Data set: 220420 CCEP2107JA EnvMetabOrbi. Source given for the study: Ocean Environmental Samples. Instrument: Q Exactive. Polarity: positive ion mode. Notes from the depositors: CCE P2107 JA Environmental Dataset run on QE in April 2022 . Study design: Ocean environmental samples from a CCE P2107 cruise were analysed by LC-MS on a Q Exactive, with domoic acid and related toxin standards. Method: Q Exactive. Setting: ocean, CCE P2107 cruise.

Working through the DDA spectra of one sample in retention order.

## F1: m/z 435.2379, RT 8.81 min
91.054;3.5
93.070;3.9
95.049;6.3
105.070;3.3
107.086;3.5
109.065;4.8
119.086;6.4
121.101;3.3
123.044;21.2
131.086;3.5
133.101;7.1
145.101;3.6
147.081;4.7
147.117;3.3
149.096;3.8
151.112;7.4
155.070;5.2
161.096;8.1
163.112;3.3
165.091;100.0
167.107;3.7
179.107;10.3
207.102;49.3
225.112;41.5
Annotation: Ion formula C24H35O7+; adduct and structure open.
Peaks:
  95.049 C6H7O+
  109.065 C7H9O+
  119.086 C9H11+
  123.044 C7H7O2+
  147.081 C10H11O+
  151.112 C10H15O+
  155.070 C8H11O3+
  161.096 C11H13O+
  165.091 C10H13O2+
  179.107 C11H15O2+
  207.102 C12H15O3+
  225.112 C12H17O4+

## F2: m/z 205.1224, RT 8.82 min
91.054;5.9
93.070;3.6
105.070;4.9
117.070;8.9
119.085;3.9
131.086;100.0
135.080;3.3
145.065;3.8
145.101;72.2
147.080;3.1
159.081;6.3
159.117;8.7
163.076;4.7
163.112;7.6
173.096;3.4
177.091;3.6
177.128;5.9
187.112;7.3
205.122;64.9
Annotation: Ion formula C13H17O2+; adduct and structure open.
Peaks:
  91.054 C7H7+ (loss of C6H10O2)
  105.070 C8H9+ (loss of C5H8O2)
  117.070 C9H9+ (loss of C4H8O2)
  159.081 C11H11O+ (loss of C2H6O)
  159.117 C12H15+ (loss of CH2O2)
  163.076 C10H11O2+ (loss of C3H6)
  163.112 C11H15O+ (loss of C2H2O)
  177.128 C12H17O+ (loss of CO)
  187.112 C13H15O+ (loss of H2O)
  205.122 precursor

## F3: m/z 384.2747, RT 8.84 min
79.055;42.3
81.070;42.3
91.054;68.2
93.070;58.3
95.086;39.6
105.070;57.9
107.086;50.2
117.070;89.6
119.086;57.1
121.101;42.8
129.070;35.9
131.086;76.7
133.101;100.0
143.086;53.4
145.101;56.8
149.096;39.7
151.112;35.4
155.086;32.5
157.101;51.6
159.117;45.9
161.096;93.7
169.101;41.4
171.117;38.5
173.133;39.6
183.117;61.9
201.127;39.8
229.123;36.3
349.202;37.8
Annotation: Ion formula C21H38NO5+; adduct and structure open.
Peaks:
  79.055 C6H7+
  81.070 C6H9+
  91.054 C7H7+
  93.070 C7H9+
  95.086 C7H11+
  105.070 C8H9+
  107.086 C8H11+
  117.070 C9H9+
  119.086 C9H11+
  129.070 C10H9+
  143.086 C11H11+
  151.112 C10H15O+
  155.086 C12H11+
  157.101 C12H13+
  159.117 C12H15+
  161.096 C11H13O+
  169.101 C13H13+
  171.117 C13H15+
  173.133 C13H17+
  183.117 C14H15+
  201.127 C14H17O+ (loss of C7H21NO4)

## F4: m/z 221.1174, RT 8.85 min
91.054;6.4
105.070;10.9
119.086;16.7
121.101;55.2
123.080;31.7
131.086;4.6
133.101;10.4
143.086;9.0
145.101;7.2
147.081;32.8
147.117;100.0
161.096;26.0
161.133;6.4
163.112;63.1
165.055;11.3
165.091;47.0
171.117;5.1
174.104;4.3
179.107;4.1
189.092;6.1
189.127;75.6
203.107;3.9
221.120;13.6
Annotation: Ion formula C13H17O3+; adduct and structure open.
Peaks:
  91.054 C7H7+ (loss of C6H10O3)
  105.070 C8H9+ (loss of C5H8O3)
  119.086 C9H11+ (loss of C4H6O3)
  123.080 C8H11O+ (loss of C5H6O2)
  143.086 C11H11+ (loss of C2H6O3)
  147.081 C10H11O+ (loss of C3H6O2)
  147.117 C11H15+ (loss of C2H2O3)
  161.096 C11H13O+ (loss of C2H4O2)
  163.112 C11H15O+ (loss of C2H2O2)
  165.055 C9H9O3+ (loss of C4H8)
  165.091 C10H13O2+ (loss of C3H4O)
  179.107 C11H15O2+ (loss of C2H2O)
  189.092 C12H13O2+ (loss of CH4O)

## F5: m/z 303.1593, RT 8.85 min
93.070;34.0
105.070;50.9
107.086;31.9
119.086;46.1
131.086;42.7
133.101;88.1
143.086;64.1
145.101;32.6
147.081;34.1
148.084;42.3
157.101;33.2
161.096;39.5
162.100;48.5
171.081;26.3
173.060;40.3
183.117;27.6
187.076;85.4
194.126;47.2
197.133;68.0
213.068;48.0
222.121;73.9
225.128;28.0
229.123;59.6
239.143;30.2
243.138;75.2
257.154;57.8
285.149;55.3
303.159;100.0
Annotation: Ion formula C18H23O4+; adduct and structure open.
Peaks:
  93.070 C7H9+
  105.070 C8H9+ (loss of C10H14O4)
  107.086 C8H11+ (loss of C10H12O4)
  119.086 C9H11+ (loss of C9H12O4)
  143.086 C11H11+ (loss of C7H12O4)
  147.081 C10H11O+ (loss of C8H12O3)
  157.101 C12H13+ (loss of C6H10O4)
  161.096 C11H13O+ (loss of C7H10O3)
  171.081 C12H11O+ (loss of C6H12O3)
  173.060 C11H9O2+ (loss of C7H14O2)
  183.117 C14H15+ (loss of C4H8O4)
  187.076 C12H11O2+ (loss of C6H12O2)
  197.133 C15H17+ (loss of C3H6O4)
  225.128 C16H17O+ (loss of C2H6O3)
  229.123 C15H17O2+ (loss of C3H6O2)
  239.143 C17H19O+ (loss of CH2O2 + H2O)
  243.138 C16H19O2+ (loss of C2H4O2)
  257.154 C17H21O2+ (loss of CH2O2)
  285.149 C18H21O3+ (loss of H2O)
  303.159 precursor

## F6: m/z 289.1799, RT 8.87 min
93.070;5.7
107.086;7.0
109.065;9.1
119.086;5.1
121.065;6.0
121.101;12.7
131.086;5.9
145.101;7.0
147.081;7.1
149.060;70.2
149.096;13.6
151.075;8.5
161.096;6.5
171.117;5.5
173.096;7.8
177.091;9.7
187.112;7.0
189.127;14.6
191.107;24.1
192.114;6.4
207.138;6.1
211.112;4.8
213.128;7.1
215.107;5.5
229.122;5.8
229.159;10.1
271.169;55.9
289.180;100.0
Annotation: Ion formula C18H25O3+; adduct and structure open.
Peaks:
  93.070 C7H9+ (loss of C11H16O3)
  107.086 C8H11+ (loss of C10H14O3)
  109.065 C7H9O+ (loss of C11H16O2)
  119.086 C9H11+ (loss of C9H14O3)
  121.065 C8H9O+ (loss of C10H16O2)
  147.081 C10H11O+ (loss of C8H14O2)
  149.060 C9H9O2+ (loss of C9H16O)
  151.075 C9H11O2+ (loss of C9H14O)
  161.096 C11H13O+ (loss of C7H12O2)
  171.117 C13H15+ (loss of C5H10O3)
  173.096 C12H13O+ (loss of C6H12O2)
  177.091 C11H13O2+ (loss of C7H12O)
  187.112 C13H15O+ (loss of C5H10O2)
  189.127 C13H17O+ (loss of C5H8O2)
  191.107 C12H15O2+ (loss of C6H10O)
  207.138 C13H19O2+ (loss of C5H6O)
  211.112 C15H15O+ (loss of C3H10O2)
  213.128 C15H17O+ (loss of C3H8O2)
  215.107 C14H15O2+ (loss of C4H10O)
  229.122 C15H17O2+ (loss of C3H8O)
  229.159 C16H21O+ (loss of C2H4O2)
  271.169 C18H23O2+ (loss of H2O)
  289.180 precursor

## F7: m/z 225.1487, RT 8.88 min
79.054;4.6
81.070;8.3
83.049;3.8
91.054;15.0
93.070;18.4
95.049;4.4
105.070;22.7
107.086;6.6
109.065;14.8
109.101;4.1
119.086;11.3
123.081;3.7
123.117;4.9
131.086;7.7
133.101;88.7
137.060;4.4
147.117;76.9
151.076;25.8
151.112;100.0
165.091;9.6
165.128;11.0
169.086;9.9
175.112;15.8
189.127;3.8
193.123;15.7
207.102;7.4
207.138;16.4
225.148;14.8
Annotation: C13H21O3+; most likely C13H20O3 as [M+H]+. No structure assigned.
Possible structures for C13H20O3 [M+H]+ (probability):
  Methyl jasmonate, CCC=CCC1C(=O)CCC1CC(=O)OC 0.22
  something else 0.78
Peaks:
  79.054 C6H7+ (loss of C7H14O3)
  81.070 C6H9+ (loss of C7H12O3)
  91.054 C7H7+ (loss of C6H14O3)
  93.070 C7H9+ (loss of C6H12O3)
  95.049 C6H7O+ (loss of C7H14O2)
  105.070 C8H9+ (loss of C5H12O3)
  107.086 C8H11+ (loss of C5H10O3)
  109.065 C7H9O+ (loss of C6H12O2)
  109.101 C8H13+ (loss of C5H8O3)
  119.086 C9H11+ (loss of C4H10O3)
  123.117 C9H15+ (loss of C4H6O3)
  137.060 C8H9O2+ (loss of C5H12O)
  147.117 C11H15+ (loss of C2H6O3)
  151.076 C9H11O2+ (loss of C4H10O)
  151.112 C10H15O+ (loss of C3H6O2)
  165.091 C10H13O2+ (loss of C3H8O)
  165.128 C11H17O+ (loss of C2H4O2)
  169.086 C9H13O3+ (loss of C4H8)
  175.112 C12H15O+ (loss of CH6O2)
  193.123 C12H17O2+ (loss of CH4O)
  207.138 C13H19O2+ (loss of H2O)
  225.148 precursor

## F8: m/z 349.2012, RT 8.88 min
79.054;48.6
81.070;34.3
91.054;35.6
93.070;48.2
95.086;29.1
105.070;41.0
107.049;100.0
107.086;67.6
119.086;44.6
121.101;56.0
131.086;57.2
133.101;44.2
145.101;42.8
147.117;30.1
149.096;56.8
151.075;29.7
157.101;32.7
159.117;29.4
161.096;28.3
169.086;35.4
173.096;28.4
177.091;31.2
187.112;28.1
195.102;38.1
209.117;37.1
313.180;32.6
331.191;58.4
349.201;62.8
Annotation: Ion formula C20H29O5+; adduct and structure open. May be an in-source fragment of F3.
Peaks:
  79.054 C6H7+
  81.070 C6H9+
  91.054 C7H7+
  93.070 C7H9+
  95.086 C7H11+
  105.070 C8H9+
  107.049 C7H7O+
  107.086 C8H11+
  119.086 C9H11+
  147.117 C11H15+
  151.075 C9H11O2+ (loss of C11H18O3)
  157.101 C12H13+ (loss of C8H16O5)
  159.117 C12H15+ (loss of C8H14O5)
  161.096 C11H13O+ (loss of C9H16O4)
  169.086 C9H13O3+ (loss of C11H16O2)
  173.096 C12H13O+ (loss of C8H16O4)
  177.091 C11H13O2+ (loss of C9H16O3)
  187.112 C13H15O+ (loss of C7H14O4)
  195.102 C11H15O3+ (loss of C9H14O2)
  209.117 C12H17O3+ (loss of C8H12O2)
  313.180 C20H25O3+ (loss of 2 H2O)
  331.191 C20H27O4+ (loss of H2O)
  349.201 precursor
